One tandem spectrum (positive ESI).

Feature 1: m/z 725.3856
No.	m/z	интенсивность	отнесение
1	155.0532	168
2	183.1246	330
3	201.1007	113
4	211.1225	292
5	212.0815	653
6	244.1107	206	C8H12F2N7+
7	286.1608	1000
8	287.1641	183
9	309.1414	131	C16H19F2N2O2+
10	422.2329	165	C27H28N5+
11	427.2484	121
12	497.2671	558
13	498.2703	188
14	723.4081	200
Assignment: Level 4: C39H46F2N10O2 | [M+H]+. Elutes at 2.9 min.

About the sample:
Species: Paenibacillus
Instrument: impact HD
Study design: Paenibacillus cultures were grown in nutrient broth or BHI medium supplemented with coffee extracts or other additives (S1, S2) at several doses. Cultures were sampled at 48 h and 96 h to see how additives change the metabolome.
Sample: material: bacterial culture extract; medium: Nutrient Broth; time: 96 h
Project: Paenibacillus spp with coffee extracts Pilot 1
